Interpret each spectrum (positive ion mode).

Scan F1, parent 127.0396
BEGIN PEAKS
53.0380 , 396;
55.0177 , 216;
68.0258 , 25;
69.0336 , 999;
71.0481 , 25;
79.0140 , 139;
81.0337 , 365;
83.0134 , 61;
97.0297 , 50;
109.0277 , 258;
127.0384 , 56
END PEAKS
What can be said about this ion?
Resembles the [M+H-H2O]+ spectrum of Monomethyl glutaric acid (COC(=O)CCCC(=O)O, m/z 129.0546); the precursor differs by -H2. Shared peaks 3, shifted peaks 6. Ion formula C6H7O3+. Treat the relationship as a lead only. tR 1.2 min.
Peaks:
- 53.0380: C4H5+
- 55.0177: C3H3O+
- 69.0336: C4H5O+
- 71.0481: C4H7O+
- 81.0337: C5H5O+
- 83.0134: C4H3O2+
- 97.0297: C5H5O2+
- 109.0277: C6H5O2+
- 127.0384: C6H7O3+ precursor

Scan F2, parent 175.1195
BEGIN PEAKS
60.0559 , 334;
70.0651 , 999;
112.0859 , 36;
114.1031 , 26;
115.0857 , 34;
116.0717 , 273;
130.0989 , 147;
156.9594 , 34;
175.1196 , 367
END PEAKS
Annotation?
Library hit: Arginine; C6H14N4O2; [M+H]+; N=C(N)NCCCC(N)C(=O)O. A positional isomer or stereoisomer could give the same spectrum. tR 1.1 min.
Peaks:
- 70.0651: C4H8N+
- 112.0859: C5H10N3+
- 115.0857: C5H11N2O+
- 116.0717: C5H10NO2+
- 130.0989: C5H12N3O+
- 175.1196: C6H15N4O2+ precursor

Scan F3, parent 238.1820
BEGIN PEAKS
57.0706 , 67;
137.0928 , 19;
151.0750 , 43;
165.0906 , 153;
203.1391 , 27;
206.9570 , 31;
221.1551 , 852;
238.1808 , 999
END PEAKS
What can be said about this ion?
Composition C14H24NO2+; not identified further. Confidence 0.99. tR 14.8 min.
Peaks:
- 57.0706: C4H9+
- 151.0750: C9H11O2+
- 165.0906: C10H13O2+
- 221.1551: C14H21O2+
- 238.1808: C14H24NO2+ precursor

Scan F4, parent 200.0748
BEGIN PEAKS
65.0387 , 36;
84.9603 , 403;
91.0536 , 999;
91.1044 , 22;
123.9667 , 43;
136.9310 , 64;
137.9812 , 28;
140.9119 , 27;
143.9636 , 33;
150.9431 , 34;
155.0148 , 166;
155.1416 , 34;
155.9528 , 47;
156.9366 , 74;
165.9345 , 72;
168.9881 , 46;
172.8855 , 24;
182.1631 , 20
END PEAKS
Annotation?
Composition C9H14NO2S+; not identified further. Confidence 0.99. tR 10.7 min.
Peaks:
- 91.0536: C7H7+

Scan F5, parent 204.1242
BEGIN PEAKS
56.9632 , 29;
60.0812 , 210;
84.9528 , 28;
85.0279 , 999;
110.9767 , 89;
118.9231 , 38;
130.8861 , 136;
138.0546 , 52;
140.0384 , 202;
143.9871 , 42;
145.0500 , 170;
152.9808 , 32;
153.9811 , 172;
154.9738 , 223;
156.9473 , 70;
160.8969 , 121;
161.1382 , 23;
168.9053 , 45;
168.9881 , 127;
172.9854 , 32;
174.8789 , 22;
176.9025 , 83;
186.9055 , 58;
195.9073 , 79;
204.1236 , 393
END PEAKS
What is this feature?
Composition C9H18NO4+; not identified further. Confidence 1.00. tR 1.8 min.
Peaks:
- 60.0812: C3H10N+
- 85.0279: C4H5O2+
- 138.0546: C7H8NO2+
- 145.0500: C6H9O4+
- 204.1236: C9H18NO4+ precursor

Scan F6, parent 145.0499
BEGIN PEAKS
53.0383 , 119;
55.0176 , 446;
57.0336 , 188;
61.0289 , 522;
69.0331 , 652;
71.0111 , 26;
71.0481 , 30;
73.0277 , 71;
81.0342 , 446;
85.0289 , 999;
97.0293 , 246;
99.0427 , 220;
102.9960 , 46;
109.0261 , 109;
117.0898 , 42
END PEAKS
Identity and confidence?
Composition C6H9O4+; not identified further. Confidence 1.00. tR 1.2 min.
Peaks:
- 53.0383: C4H5+
- 55.0176: C3H3O+
- 57.0336: C3H5O+
- 61.0289: C2H5O2+
- 69.0331: C4H5O+
- 73.0277: C3H5O2+
- 81.0342: C5H5O+
- 85.0289: C4H5O2+
- 97.0293: C5H5O2+

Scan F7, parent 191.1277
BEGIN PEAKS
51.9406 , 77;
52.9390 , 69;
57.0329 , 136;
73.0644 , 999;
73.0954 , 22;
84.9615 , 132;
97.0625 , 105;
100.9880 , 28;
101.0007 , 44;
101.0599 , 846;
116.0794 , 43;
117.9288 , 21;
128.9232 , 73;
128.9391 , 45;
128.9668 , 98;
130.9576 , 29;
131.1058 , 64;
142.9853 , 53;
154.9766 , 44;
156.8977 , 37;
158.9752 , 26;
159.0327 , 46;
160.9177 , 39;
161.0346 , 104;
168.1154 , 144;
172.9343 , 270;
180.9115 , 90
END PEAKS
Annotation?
Ion C9H19O4+, likely [M+H]+ of C9H18O4; structure open. Confidence 0.92. tR 9.9 min.
Structure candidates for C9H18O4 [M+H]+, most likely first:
- 0.38 1-(1-methoxypropan-2-yloxy)propan-2-yl acetate, COCC(C)OCC(C)OC(C)=O
- 0.05 2-[2-(3-methoxypropoxy)ethoxymethyl]oxirane, COCCCOCCOCC1CO1
- 0.05 2-[2-(2-ethoxyethoxy)ethoxymethyl]oxirane, CCOCCOCCOCC1CO1
- 0.52 something else
Peaks:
- 57.0329: C3H5O+
- 73.0644: C4H9O+
- 101.0599: C5H9O2+
- 131.1058: C7H15O2+

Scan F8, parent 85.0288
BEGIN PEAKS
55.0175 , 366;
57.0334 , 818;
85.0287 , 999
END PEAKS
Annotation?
Composition C4H5O2+; not identified further. May be an in-source fragment. Confidence 1.00. tR 1.3 min.
Peaks:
- 55.0175: C3H3O+
- 57.0334: C3H5O+
- 85.0287: C4H5O2+ precursor

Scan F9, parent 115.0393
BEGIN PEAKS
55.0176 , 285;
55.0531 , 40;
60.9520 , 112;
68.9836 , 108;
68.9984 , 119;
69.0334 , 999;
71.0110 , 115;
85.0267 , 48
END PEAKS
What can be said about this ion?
Composition C5H7O3+; not identified further. Confidence 1.00. tR 1.3 min.
Peaks:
- 55.0176: C3H3O+
- 68.9984: C3HO2+
- 69.0334: C4H5O+

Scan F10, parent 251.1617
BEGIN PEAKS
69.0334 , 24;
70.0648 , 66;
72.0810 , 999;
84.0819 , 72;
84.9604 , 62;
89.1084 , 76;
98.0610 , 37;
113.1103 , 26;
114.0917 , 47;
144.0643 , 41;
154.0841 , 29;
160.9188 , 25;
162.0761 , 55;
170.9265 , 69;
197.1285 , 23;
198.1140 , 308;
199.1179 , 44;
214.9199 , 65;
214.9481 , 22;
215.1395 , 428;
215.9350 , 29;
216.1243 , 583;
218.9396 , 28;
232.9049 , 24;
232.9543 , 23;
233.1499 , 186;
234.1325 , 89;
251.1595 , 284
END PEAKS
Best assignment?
Ion C10H23N2O5+, likely [M+H]+ of C10H22N2O5; structure open. Likely class: Organooxygen compounds. Confidence 0.97. tR 1.0 min.
Structure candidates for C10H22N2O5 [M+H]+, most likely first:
- 0.05 NCCCCNCC(=O)C(O)C(O)C(O)CO (in silico)
- 0.04 NCCCCNC1C(O)OC(CO)C(O)C1O (in silico)
- 0.04 NCCCCNCC1(O)OC(CO)C(O)C1O (in silico)
- 0.03 NCCCCNC(C=O)C(O)C(O)C(O)CO (in silico)
- 0.84 something else
Peaks:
- 70.0648: C4H8N+
- 72.0810: C4H10N+
- 84.0819: C5H10N+
- 89.1084: C4H13N2+
- 114.0917: C6H12NO+
- 162.0761: C6H12NO4+
- 198.1140: C10H16NO3+
- 215.1395: C10H19N2O3+
- 216.1243: C10H18NO4+
- 233.1499: C10H21N2O4+
- 234.1325: C10H20NO5+
- 251.1595: C10H23N2O5+ precursor

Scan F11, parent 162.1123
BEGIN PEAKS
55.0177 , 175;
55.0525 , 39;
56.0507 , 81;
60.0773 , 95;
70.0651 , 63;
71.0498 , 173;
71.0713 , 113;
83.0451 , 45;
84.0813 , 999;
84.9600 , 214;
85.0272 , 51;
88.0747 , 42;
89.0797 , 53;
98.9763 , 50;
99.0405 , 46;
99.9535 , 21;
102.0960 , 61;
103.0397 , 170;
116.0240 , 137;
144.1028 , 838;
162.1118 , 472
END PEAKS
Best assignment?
Composition C7H16NO3+; not identified further. Confidence 0.98. tR 1.4 min.
Peaks:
- 55.0177: C3H3O+
- 56.0507: C3H6N+
- 70.0651: C4H8N+
- 71.0498: C4H7O+
- 84.0813: C5H10N+
- 88.0747: C4H10NO+
- 103.0397: C4H7O3+
- 144.1028: C7H14NO2+
- 162.1118: C7H16NO3+ precursor

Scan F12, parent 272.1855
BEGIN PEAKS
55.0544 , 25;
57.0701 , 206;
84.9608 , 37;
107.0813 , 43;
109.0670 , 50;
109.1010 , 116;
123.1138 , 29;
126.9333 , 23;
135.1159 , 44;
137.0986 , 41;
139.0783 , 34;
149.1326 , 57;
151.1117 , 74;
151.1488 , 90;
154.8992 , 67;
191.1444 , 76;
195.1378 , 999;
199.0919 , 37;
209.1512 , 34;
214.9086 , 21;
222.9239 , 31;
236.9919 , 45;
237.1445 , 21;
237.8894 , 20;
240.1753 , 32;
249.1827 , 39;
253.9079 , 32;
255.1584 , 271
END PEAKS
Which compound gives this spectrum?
Ion C14H26NO4+, likely [M+NH4]+ of C14H22O4; structure open. Confidence 0.93. tR 13.0 min.
Structure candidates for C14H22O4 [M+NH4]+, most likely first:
- 0.16 CCC1(C(C)C)OC(=O)C(=C(C)OC(C)=O)C1C
- 0.06 CC(C)(C)CC(C)(C)C1=CC(=O)OC1CC(=O)O
- 0.05 CCC1(CC)OC(=O)C(=C(C)OC(C)=O)C1(C)C
- 0.73 something else
Peaks:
- 57.0701: C4H9+
- 109.1010: C8H13+
- 135.1159: C10H15+
- 149.1326: C11H17+
- 151.1117: C10H15O+
- 151.1488: C11H19+
- 191.1444: C13H19O+
- 195.1378: C12H19O2+
- 255.1584: C14H23O4+

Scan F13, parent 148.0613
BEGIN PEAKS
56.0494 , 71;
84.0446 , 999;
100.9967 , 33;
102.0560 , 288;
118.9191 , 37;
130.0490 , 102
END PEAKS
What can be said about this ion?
Putatively glutamic acid (C5H9NO4, [M+H]+): NC(CCC(=O)O)C(=O)O. tR 1.3 min.
Peaks:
- 56.0494: C3H6N+
- 84.0446: C4H6NO+
- 102.0560: C4H8NO2+
- 130.0490: C5H8NO3+

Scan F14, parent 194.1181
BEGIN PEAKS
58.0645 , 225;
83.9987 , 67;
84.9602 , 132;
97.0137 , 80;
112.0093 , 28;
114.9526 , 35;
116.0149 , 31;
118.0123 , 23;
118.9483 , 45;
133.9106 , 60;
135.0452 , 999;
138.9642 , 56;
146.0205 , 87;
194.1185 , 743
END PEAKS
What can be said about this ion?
Composition C11H16NO2+; not identified further. Confidence 1.00. tR 3.0 min.
Structure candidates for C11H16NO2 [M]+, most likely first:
- 0.52 (4-carboxyphenyl)methyl-trimethylazanium, C[N+](C)(C)Cc1ccc(C(=O)O)cc1
- 0.05 (3-carboxyphenyl)methyl-trimethylazanium, C[N+](C)(C)Cc1cccc(C(=O)O)c1
- 0.43 something else
Peaks:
- 58.0645: C3H8N+
- 135.0452: C8H7O2+
- 194.1185: C11H16NO2+ precursor

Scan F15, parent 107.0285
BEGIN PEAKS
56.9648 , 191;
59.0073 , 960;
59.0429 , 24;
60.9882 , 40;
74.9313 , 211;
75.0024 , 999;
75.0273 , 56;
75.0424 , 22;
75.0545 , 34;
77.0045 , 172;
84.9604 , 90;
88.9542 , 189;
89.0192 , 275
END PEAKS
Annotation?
No annotation. tR 10.7 min.

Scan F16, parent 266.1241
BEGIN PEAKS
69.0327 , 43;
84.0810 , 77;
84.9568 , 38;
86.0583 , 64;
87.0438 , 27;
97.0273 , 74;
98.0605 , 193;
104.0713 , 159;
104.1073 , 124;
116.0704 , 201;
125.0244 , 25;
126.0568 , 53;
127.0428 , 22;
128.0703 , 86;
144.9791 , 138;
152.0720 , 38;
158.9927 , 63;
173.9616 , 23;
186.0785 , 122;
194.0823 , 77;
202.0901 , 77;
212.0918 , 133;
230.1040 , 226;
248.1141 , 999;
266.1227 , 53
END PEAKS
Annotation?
Ion C10H20NO7+, likely [M+H]+ of C10H19NO7; structure open. Confidence 0.95. tR 1.3 min.
Structure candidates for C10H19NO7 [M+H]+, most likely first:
- 0.15 1-[(3-carboxypropyl)amino]-1-deoxy-fructofuranose, O=C(O)CCCNCC1(O)OC(CO)C(O)C1O
- 0.06 O=C(O)CCCNCC1(O)OCC(O)C(O)C1O
- 0.79 something else
Peaks:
- 69.0327: C4H5O+
- 84.0810: C5H10N+
- 97.0273: C5H5O2+
- 98.0605: C5H8NO+
- 104.0713: C4H10NO2+
- 104.1073: C5H14NO+
- 116.0704: C5H10NO2+
- 128.0703: C6H10NO2+
- 194.0823: C10H12NO3+
- 212.0918: C10H14NO4+
- 230.1040: C10H16NO5+
- 248.1141: C10H18NO6+
- 266.1227: C10H20NO7+ precursor

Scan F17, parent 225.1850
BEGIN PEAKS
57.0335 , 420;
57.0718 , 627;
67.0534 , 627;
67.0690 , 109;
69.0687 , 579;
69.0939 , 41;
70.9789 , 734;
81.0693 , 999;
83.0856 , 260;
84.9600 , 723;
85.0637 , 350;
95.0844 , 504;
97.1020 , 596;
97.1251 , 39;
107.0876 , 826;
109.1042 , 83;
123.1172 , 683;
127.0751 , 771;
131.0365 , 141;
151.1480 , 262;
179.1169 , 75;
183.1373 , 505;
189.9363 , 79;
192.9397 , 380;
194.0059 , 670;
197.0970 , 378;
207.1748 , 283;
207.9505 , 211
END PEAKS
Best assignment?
Composition C14H25O2+; not identified further. Confidence 0.98. tR 14.9 min.
Peaks:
- 57.0335: C3H5O+
- 67.0534: C5H7+
- 69.0687: C5H9+
- 81.0693: C6H9+
- 83.0856: C6H11+
- 85.0637: C5H9O+
- 95.0844: C7H11+
- 97.1020: C7H13+
- 123.1172: C9H15+
- 127.0751: C7H11O2+
- 151.1480: C11H19+
- 183.1373: C11H19O2+
- 207.1748: C14H23O+

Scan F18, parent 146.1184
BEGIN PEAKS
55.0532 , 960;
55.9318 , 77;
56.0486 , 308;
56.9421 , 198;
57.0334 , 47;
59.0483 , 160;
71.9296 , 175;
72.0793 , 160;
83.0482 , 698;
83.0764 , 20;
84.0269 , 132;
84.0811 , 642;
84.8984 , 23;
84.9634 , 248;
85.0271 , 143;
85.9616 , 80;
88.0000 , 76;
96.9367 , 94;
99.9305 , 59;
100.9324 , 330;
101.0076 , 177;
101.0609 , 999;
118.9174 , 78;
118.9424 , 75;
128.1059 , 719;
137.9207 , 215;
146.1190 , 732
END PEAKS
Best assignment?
Composition C7H16NO2+; not identified further. Confidence 1.00. tR 1.7 min.
Peaks:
- 55.0532: C4H7+
- 56.0486: C3H6N+
- 57.0334: C3H5O+
- 59.0483: C3H7O+
- 83.0482: C5H7O+
- 84.0811: C5H10N+
- 101.0609: C5H9O2+
- 128.1059: C7H14NO+
- 146.1190: C7H16NO2+ precursor

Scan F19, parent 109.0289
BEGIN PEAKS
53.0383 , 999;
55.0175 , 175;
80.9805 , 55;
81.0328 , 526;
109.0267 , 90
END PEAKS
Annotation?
Composition C6H5O2+; not identified further. Confidence 1.00. tR 1.3 min.
Structure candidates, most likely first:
- 0.27 1,4-benzoquinone, O=C1C=CC(=O)C=C1 as [M+H]+
- 0.10 5-Hydroxymethyl-2-furancarboxaldehyde, O=Cc1ccc(CO)o1 as [M+H-H2O]+
- 0.06 1,2-Benzoquinone, O=C1C=CC=CC1=O as [M+H]+
- 0.57 something else
Peaks:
- 53.0383: C4H5+
- 55.0175: C3H3O+
- 81.0328: C5H5O+

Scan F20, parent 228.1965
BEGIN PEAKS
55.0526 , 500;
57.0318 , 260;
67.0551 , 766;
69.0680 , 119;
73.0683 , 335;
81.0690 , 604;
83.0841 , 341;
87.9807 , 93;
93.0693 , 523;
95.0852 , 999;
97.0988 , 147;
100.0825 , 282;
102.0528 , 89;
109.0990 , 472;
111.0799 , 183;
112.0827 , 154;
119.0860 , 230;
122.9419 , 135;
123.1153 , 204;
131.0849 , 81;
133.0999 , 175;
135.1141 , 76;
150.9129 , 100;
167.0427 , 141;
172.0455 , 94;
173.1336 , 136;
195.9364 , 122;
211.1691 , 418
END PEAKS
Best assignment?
Composition C13H26NO2+; not identified further. Confidence 1.00. tR 14.8 min.
Peaks:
- 67.0551: C5H7+
- 81.0690: C6H9+
- 93.0693: C7H9+
- 95.0852: C7H11+
- 111.0799: C7H11O+
- 119.0860: C9H11+
- 211.1691: C13H23O2+

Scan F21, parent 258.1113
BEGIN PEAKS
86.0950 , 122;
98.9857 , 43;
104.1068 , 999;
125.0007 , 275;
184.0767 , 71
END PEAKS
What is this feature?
C8H20NO6P, seen as [M+H]+. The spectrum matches Glycero-3-phosphocholine, C[N+](C)(C)CCOP(=O)([O-])OCC(O)CO (MSI level 2). tR 1.3 min.
Peaks:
- 104.1068: C5H14NO+
- 125.0007: C2H6O4P+

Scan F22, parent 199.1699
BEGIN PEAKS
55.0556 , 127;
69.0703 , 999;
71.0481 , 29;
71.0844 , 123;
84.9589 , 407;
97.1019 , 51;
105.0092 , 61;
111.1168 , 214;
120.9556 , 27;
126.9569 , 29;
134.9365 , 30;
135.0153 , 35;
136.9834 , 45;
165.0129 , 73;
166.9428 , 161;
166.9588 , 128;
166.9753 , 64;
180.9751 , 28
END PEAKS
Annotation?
Composition C12H23O2+; not identified further. Confidence 1.00. tR 14.4 min.
Structure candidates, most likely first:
- 0.16 CC(C)C(=O)OCC(C)(C)C(O)C(C)C as [M+H-H2O]+
- 0.07 (1-hydroxy-2,2,4-trimethylpentan-3-yl) 2-methylpropanoate, CC(C)C(=O)OC(C(C)C)C(C)(C)CO as [M+H-H2O]+
- 0.04 [(Z)-oct-5-enyl] 2-methylpropanoate, CCC=CCCCCOC(=O)C(C)C as [M+H]+
- 0.73 something else
Peaks:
- 55.0556: C4H7+
- 69.0703: C5H9+
- 71.0844: C5H11+
- 97.1019: C7H13+
- 111.1168: C8H15+

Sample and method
Instrument: 6545 Q-TOF LC/MS
Run details: run type: blank
Dataset: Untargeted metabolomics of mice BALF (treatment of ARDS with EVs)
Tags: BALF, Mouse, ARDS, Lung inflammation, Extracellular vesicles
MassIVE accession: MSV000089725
